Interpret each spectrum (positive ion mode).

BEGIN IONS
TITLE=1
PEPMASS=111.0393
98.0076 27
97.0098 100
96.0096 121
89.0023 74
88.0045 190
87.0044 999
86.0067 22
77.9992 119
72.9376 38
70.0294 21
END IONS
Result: Unknown. RT = 6.0 min

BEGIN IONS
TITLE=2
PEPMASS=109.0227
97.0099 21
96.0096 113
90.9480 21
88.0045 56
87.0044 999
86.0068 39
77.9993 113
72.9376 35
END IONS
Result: Unknown. RT = 6.0 min

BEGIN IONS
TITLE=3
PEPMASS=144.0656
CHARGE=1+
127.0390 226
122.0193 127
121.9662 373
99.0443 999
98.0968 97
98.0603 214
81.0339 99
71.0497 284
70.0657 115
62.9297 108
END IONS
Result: The ion is C6H10NO3+. Estimated probability 1.00. RT = 6.0 min.
Assigned peaks: m/z 71.0497 C4H7O+ (C2H3NO2 lost); m/z 81.0339 C5H5O+ (CH5NO2 lost); m/z 99.0443 C5H7O2+ (CH3NO lost); m/z 127.0390 C6H7O3+ (NH3 lost)

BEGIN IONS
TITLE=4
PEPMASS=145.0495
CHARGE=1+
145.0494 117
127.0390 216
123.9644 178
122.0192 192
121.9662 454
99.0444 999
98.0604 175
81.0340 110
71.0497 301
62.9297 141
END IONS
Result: The ion is C6H9O4+. Estimated probability 1.00. RT = 6.1 min.
Assigned peaks: m/z 71.0497 C4H7O+ (C2H2O3 lost); m/z 81.0340 C5H5O+ (CH2O2 + H2O lost); m/z 99.0444 C5H7O2+ (CH2O2 lost); m/z 127.0390 C6H7O3+ (H2O lost); m/z 145.0494 C6H9O4+ precursor

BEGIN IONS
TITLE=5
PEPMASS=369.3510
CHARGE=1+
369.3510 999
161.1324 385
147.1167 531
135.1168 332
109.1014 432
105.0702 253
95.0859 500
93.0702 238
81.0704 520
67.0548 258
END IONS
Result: The ion is C27H45+. Estimated probability 1.00. RT = 6.1 min.
Assigned peaks: m/z 67.0548 C5H7+; m/z 81.0704 C6H9+; m/z 93.0702 C7H9+; m/z 95.0859 C7H11+; m/z 105.0702 C8H9+; m/z 109.1014 C8H13+; m/z 135.1168 C10H15+; m/z 147.1167 C11H15+; m/z 161.1324 C12H17+; m/z 369.3510 C27H45+ precursor

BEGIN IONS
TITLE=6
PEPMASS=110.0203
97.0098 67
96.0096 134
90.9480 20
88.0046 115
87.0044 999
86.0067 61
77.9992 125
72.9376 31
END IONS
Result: Not annotated. RT = 6.1 min

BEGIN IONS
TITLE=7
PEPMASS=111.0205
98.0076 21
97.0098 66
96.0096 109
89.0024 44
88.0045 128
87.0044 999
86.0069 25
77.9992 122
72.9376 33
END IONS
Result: No annotation. RT = 6.2 min

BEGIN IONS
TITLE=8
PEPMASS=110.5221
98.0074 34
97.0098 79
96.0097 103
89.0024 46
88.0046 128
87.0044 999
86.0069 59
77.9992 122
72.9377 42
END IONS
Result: Unknown. RT = 6.2 min

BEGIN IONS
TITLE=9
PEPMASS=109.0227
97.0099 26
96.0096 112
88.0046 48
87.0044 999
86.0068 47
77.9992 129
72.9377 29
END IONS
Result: Unknown. RT = 6.2 min

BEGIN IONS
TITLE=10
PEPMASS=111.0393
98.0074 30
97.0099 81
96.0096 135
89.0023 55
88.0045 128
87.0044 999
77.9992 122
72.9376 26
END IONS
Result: Unknown. RT = 6.2 min

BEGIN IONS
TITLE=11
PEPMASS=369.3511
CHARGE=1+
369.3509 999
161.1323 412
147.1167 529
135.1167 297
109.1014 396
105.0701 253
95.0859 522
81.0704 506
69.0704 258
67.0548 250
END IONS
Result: The ion is C27H45+. Likely class: Steroids and steroid derivatives. Estimated probability 1.00. RT = 6.3 min.
Assigned peaks: m/z 67.0548 C5H7+; m/z 69.0704 C5H9+; m/z 81.0704 C6H9+; m/z 95.0859 C7H11+; m/z 105.0701 C8H9+; m/z 109.1014 C8H13+; m/z 135.1167 C10H15+; m/z 147.1167 C11H15+; m/z 161.1323 C12H17+; m/z 369.3509 C27H45+ precursor

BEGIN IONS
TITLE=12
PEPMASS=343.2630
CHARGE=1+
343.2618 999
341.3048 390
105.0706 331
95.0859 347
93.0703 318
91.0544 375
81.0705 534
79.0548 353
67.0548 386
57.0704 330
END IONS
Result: The ion is C23H35O2+. Likely class: Fatty Acyls. Estimated probability 1.00. RT = 6.3 min.
Assigned peaks: m/z 57.0704 C4H9+; m/z 67.0548 C5H7+; m/z 79.0548 C6H7+; m/z 81.0705 C6H9+; m/z 91.0544 C7H7+; m/z 93.0703 C7H9+; m/z 95.0859 C7H11+; m/z 105.0706 C8H9+; m/z 343.2618 C23H35O2+ precursor

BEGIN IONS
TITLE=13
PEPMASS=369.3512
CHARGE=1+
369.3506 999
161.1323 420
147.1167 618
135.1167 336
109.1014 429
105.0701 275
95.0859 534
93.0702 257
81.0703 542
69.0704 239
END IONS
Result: The ion is C27H45+. Estimated probability 1.00. RT = 6.5 min.
Assigned peaks: m/z 69.0704 C5H9+; m/z 81.0703 C6H9+; m/z 93.0702 C7H9+; m/z 95.0859 C7H11+; m/z 105.0701 C8H9+; m/z 109.1014 C8H13+; m/z 135.1167 C10H15+; m/z 147.1167 C11H15+; m/z 161.1323 C12H17+; m/z 369.3506 C27H45+ precursor

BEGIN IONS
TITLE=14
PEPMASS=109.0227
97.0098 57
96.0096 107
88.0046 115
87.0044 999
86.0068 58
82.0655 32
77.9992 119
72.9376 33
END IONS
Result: No confident match or formula. RT = 6.5 min

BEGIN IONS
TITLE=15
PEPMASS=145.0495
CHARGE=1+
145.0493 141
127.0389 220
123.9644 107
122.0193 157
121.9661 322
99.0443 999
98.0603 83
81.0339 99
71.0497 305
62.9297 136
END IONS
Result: The ion is C6H9O4+. Estimated probability 1.00. RT = 6.6 min.
Assigned peaks: m/z 71.0497 C4H7O+ (C2H2O3 lost); m/z 81.0339 C5H5O+ (CH2O2 + H2O lost); m/z 99.0443 C5H7O2+ (CH2O2 lost); m/z 127.0389 C6H7O3+ (H2O lost); m/z 145.0493 C6H9O4+ precursor

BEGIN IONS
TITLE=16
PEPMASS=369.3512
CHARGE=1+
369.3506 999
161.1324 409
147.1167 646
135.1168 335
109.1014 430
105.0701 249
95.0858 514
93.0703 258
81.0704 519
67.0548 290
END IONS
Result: The ion is C27H45+. Likely class: Steroids and steroid derivatives. Estimated probability 1.00. RT = 6.6 min.
Assigned peaks: m/z 67.0548 C5H7+; m/z 81.0704 C6H9+; m/z 93.0703 C7H9+; m/z 95.0858 C7H11+; m/z 105.0701 C8H9+; m/z 109.1014 C8H13+; m/z 135.1168 C10H15+; m/z 147.1167 C11H15+; m/z 161.1324 C12H17+; m/z 369.3506 C27H45+ precursor

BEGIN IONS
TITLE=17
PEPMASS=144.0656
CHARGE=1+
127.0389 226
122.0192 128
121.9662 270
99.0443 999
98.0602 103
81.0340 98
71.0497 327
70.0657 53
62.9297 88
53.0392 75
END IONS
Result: The ion is C6H10NO3+. Estimated probability 1.00. RT = 6.6 min.
Assigned peaks: m/z 53.0392 C4H5+ (C2H5NO3 lost); m/z 71.0497 C4H7O+ (C2H3NO2 lost); m/z 81.0340 C5H5O+ (CH5NO2 lost); m/z 99.0443 C5H7O2+ (CH3NO lost); m/z 127.0389 C6H7O3+ (NH3 lost)
Structure candidates for C6H6O3 [M+NH4]+, most likely first: 8% 3-hydroxy-5-methylfuran-2-carbaldehyde, Cc1cc(O)c(C=O)o1; 7% 2-methyl-5-methylenefuran-3,4-dione, C=C1OC(C)C(=O)C1=O; 85% none of these

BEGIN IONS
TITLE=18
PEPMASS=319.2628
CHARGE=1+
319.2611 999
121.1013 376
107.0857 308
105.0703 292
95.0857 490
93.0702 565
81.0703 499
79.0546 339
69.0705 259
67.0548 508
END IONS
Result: No annotation. RT = 6.7 min

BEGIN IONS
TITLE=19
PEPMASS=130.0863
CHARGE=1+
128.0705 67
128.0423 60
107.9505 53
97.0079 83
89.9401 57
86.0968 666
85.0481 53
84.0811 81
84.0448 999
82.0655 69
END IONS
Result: The ion is C6H12NO2+. Estimated probability 0.99. RT = 6.7 min.
Assigned peaks: m/z 82.0655 C5H8N+ (CH4O2 lost); m/z 84.0448 C4H6NO+ (C2H6O lost); m/z 84.0811 C5H10N+ (CH2O2 lost); m/z 86.0968 C5H12N+ (CO2 lost)

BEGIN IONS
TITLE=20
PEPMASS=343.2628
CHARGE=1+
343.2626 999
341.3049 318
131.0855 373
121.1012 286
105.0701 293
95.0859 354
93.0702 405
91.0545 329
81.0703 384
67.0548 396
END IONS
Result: The ion is C23H35O2+. Likely class: Fatty Acyls. Estimated probability 1.00. RT = 6.7 min.
Assigned peaks: m/z 67.0548 C5H7+; m/z 81.0703 C6H9+; m/z 91.0545 C7H7+; m/z 93.0702 C7H9+; m/z 95.0859 C7H11+; m/z 105.0701 C8H9+; m/z 121.1012 C9H13+; m/z 131.0855 C10H11+; m/z 343.2626 C23H35O2+ precursor

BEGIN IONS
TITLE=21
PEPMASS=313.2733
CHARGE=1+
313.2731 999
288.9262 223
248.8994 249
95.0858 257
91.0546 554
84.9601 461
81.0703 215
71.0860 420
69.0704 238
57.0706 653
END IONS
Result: The ion is C19H37O3+. Estimated probability 1.00. RT = 6.7 min.
Assigned peaks: m/z 57.0706 C4H9+; m/z 69.0704 C5H9+; m/z 71.0860 C5H11+; m/z 81.0703 C6H9+; m/z 91.0546 C7H7+; m/z 95.0858 C7H11+; m/z 313.2731 C19H37O3+ precursor

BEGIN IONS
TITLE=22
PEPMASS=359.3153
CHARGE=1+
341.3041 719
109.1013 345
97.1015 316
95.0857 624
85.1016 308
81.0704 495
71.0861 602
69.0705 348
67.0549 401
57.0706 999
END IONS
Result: Ion C21H43O4+, likely [M+H]+ of C21H42O4; structure open. Estimated probability 0.97. RT = 6.7 min.
Assigned peaks: m/z 57.0706 C4H9+; m/z 67.0549 C5H7+; m/z 69.0705 C5H9+; m/z 71.0861 C5H11+; m/z 81.0704 C6H9+; m/z 85.1016 C6H13+; m/z 95.0857 C7H11+; m/z 97.1015 C7H13+; m/z 109.1013 C8H13+; m/z 341.3041 C21H41O3+ (H2O lost)

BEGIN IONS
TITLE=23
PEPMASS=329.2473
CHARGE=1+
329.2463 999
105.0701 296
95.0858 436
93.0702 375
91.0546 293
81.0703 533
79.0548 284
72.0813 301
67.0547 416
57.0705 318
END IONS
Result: The ion is C22H33O2+. Estimated probability 1.00. RT = 6.8 min.
Assigned peaks: m/z 57.0705 C4H9+; m/z 67.0547 C5H7+; m/z 79.0548 C6H7+; m/z 81.0703 C6H9+; m/z 91.0546 C7H7+; m/z 93.0702 C7H9+; m/z 95.0858 C7H11+; m/z 105.0701 C8H9+; m/z 329.2463 C22H33O2+ precursor

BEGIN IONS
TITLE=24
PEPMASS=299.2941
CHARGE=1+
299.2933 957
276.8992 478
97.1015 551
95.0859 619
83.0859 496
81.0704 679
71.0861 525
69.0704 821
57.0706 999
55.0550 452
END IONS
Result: Ion C19H39O2+, likely [M+H]+ of C19H38O2; structure open. Likely class: Fatty Acyls. Estimated probability 0.95. RT = 6.8 min.
Assigned peaks: m/z 55.0550 C4H7+; m/z 57.0706 C4H9+; m/z 69.0704 C5H9+; m/z 71.0861 C5H11+; m/z 81.0704 C6H9+; m/z 83.0859 C6H11+; m/z 95.0859 C7H11+; m/z 97.1015 C7H13+; m/z 299.2933 C19H39O2+ precursor

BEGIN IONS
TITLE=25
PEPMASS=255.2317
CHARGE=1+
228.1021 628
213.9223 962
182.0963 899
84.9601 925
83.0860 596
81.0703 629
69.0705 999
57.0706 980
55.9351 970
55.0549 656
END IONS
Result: The ion is C16H31O2+. Estimated probability 0.99. RT = 6.8 min.
Assigned peaks: m/z 55.0549 C4H7+; m/z 57.0706 C4H9+; m/z 69.0705 C5H9+; m/z 81.0703 C6H9+; m/z 83.0860 C6H11+

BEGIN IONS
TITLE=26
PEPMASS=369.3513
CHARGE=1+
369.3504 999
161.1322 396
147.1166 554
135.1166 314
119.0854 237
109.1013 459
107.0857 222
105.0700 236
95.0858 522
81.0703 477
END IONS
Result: The ion is C27H45+. Likely class: Steroids and steroid derivatives. Estimated probability 1.00. RT = 6.8 min.
Assigned peaks: m/z 81.0703 C6H9+; m/z 95.0858 C7H11+; m/z 105.0700 C8H9+; m/z 107.0857 C8H11+; m/z 109.1013 C8H13+; m/z 119.0854 C9H11+; m/z 135.1166 C10H15+; m/z 147.1166 C11H15+; m/z 161.1322 C12H17+; m/z 369.3504 C27H45+ precursor

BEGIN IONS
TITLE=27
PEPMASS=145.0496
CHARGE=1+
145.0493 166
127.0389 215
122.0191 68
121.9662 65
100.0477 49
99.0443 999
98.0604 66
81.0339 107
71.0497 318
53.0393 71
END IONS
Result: The ion is C6H9O4+. Estimated probability 1.00. RT = 6.8 min.
Assigned peaks: m/z 53.0393 C4H5+ (C2H4O4 lost); m/z 71.0497 C4H7O+ (C2H2O3 lost); m/z 81.0339 C5H5O+ (CH2O2 + H2O lost); m/z 99.0443 C5H7O2+ (CH2O2 lost); m/z 127.0389 C6H7O3+ (H2O lost); m/z 145.0493 C6H9O4+ precursor

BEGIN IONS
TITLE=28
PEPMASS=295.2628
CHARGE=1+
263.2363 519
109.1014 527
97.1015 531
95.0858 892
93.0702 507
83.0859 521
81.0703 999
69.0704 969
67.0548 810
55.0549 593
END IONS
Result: The ion is C19H35O2+. Likely class: Fatty Acyls. Estimated probability 1.00. RT = 6.8 min.
Assigned peaks: m/z 55.0549 C4H7+; m/z 67.0548 C5H7+; m/z 69.0704 C5H9+; m/z 81.0703 C6H9+; m/z 83.0859 C6H11+; m/z 93.0702 C7H9+; m/z 95.0858 C7H11+; m/z 97.1015 C7H13+; m/z 109.1014 C8H13+; m/z 263.2363 C18H31O+ (CH4O lost)

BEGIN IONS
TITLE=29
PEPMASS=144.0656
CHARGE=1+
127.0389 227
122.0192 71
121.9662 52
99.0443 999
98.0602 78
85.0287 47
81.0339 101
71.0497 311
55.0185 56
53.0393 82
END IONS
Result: The ion is C6H10NO3+. Estimated probability 1.00. RT = 6.8 min.
Assigned peaks: m/z 53.0393 C4H5+ (C2H5NO3 lost); m/z 55.0185 C3H3O+ (C3H7NO2 lost); m/z 71.0497 C4H7O+ (C2H3NO2 lost); m/z 81.0339 C5H5O+ (CH5NO2 lost); m/z 85.0287 C4H5O2+ (C2H5NO lost); m/z 99.0443 C5H7O2+ (CH3NO lost); m/z 127.0389 C6H7O3+ (NH3 lost)
Structure candidates for C6H6O3 [M+NH4]+, most likely first: 8% 3-hydroxy-5-methylfuran-2-carbaldehyde, Cc1cc(O)c(C=O)o1; 7% 2-methyl-5-methylenefuran-3,4-dione, C=C1OC(C)C(=O)C1=O; 85% none of these

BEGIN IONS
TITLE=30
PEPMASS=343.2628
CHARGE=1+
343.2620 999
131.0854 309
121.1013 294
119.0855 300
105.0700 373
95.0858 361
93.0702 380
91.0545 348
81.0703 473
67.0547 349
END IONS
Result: The ion is C23H35O2+. Estimated probability 1.00. RT = 6.9 min.
Assigned peaks: m/z 67.0547 C5H7+; m/z 81.0703 C6H9+; m/z 91.0545 C7H7+; m/z 93.0702 C7H9+; m/z 95.0858 C7H11+; m/z 105.0700 C8H9+; m/z 119.0855 C9H11+; m/z 121.1013 C9H13+; m/z 131.0854 C10H11+; m/z 343.2620 C23H35O2+ precursor

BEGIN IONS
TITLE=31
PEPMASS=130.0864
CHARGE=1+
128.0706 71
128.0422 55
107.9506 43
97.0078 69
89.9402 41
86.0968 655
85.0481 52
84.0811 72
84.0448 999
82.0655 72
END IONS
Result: The ion is C6H12NO2+. Estimated probability 0.99. RT = 6.9 min.
Assigned peaks: m/z 82.0655 C5H8N+ (CH4O2 lost); m/z 84.0448 C4H6NO+ (C2H6O lost); m/z 84.0811 C5H10N+ (CH2O2 lost); m/z 86.0968 C5H12N+ (CO2 lost)

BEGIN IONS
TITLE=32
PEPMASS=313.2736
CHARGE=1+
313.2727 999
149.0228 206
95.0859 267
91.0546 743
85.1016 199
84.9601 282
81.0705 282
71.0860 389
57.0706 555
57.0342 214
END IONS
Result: The ion is C19H37O3+. Estimated probability 1.00. RT = 6.9 min.
Assigned peaks: m/z 57.0342 C3H5O+; m/z 57.0706 C4H9+; m/z 71.0860 C5H11+; m/z 81.0705 C6H9+; m/z 85.1016 C6H13+; m/z 91.0546 C7H7+; m/z 95.0859 C7H11+; m/z 313.2727 C19H37O3+ precursor

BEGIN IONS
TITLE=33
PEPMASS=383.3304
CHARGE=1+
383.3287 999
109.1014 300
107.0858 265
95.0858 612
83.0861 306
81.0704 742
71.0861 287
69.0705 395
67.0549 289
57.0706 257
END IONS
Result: Not annotated. RT = 6.9 min

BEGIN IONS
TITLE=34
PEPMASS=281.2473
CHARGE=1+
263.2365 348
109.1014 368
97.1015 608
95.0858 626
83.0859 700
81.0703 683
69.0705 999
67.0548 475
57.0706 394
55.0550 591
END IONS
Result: The ion is C18H33O2+. Likely class: Fatty Acyls. Estimated probability 1.00. RT = 7.0 min.
Assigned peaks: m/z 55.0550 C4H7+; m/z 57.0706 C4H9+; m/z 67.0548 C5H7+; m/z 69.0705 C5H9+; m/z 81.0703 C6H9+; m/z 83.0859 C6H11+; m/z 95.0858 C7H11+; m/z 97.1015 C7H13+; m/z 109.1014 C8H13+; m/z 263.2365 C18H31O+ (H2O lost)

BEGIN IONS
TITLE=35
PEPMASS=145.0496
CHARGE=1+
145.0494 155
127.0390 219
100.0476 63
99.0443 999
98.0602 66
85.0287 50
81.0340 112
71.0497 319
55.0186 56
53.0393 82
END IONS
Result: The ion is C6H9O4+. Estimated probability 1.00. RT = 7.0 min.
Assigned peaks: m/z 53.0393 C4H5+ (C2H4O4 lost); m/z 55.0186 C3H3O+ (C3H6O3 lost); m/z 71.0497 C4H7O+ (C2H2O3 lost); m/z 81.0340 C5H5O+ (CH2O2 + H2O lost); m/z 85.0287 C4H5O2+ (C2H4O2 lost); m/z 99.0443 C5H7O2+ (CH2O2 lost); m/z 127.0390 C6H7O3+ (H2O lost); m/z 145.0494 C6H9O4+ precursor

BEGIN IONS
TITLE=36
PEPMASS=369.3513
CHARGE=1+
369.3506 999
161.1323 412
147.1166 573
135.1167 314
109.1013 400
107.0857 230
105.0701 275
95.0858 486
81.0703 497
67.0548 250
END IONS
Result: The ion is C27H45+. Likely class: Steroids and steroid derivatives. Estimated probability 1.00. RT = 7.0 min.
Assigned peaks: m/z 67.0548 C5H7+; m/z 81.0703 C6H9+; m/z 95.0858 C7H11+; m/z 105.0701 C8H9+; m/z 107.0857 C8H11+; m/z 109.1013 C8H13+; m/z 135.1167 C10H15+; m/z 147.1166 C11H15+; m/z 161.1323 C12H17+; m/z 369.3506 C27H45+ precursor

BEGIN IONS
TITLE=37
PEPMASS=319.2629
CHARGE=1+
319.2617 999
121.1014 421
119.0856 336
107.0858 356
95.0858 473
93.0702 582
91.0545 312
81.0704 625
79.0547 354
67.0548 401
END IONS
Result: Unknown. RT = 7.0 min

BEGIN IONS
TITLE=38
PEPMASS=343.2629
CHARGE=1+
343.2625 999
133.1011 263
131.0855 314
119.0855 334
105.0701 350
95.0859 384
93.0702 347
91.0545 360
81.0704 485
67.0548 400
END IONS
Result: The ion is C23H35O2+. Likely class: Fatty Acyls. Estimated probability 1.00. RT = 7.0 min.
Assigned peaks: m/z 67.0548 C5H7+; m/z 81.0704 C6H9+; m/z 91.0545 C7H7+; m/z 93.0702 C7H9+; m/z 95.0859 C7H11+; m/z 105.0701 C8H9+; m/z 119.0855 C9H11+; m/z 131.0855 C10H11+; m/z 133.1011 C10H13+; m/z 343.2625 C23H35O2+ precursor

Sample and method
Organism or sample type: Mus musculus
MS platform: Q Exactive Plus
This injection: time: 17 days after infection; material: oesophagus; treatment: infected, carnitine; method: C8 column, positive mode, Q Exactive Plus; health: acute Chagas disease; strain: C3H/HeJ
Dataset: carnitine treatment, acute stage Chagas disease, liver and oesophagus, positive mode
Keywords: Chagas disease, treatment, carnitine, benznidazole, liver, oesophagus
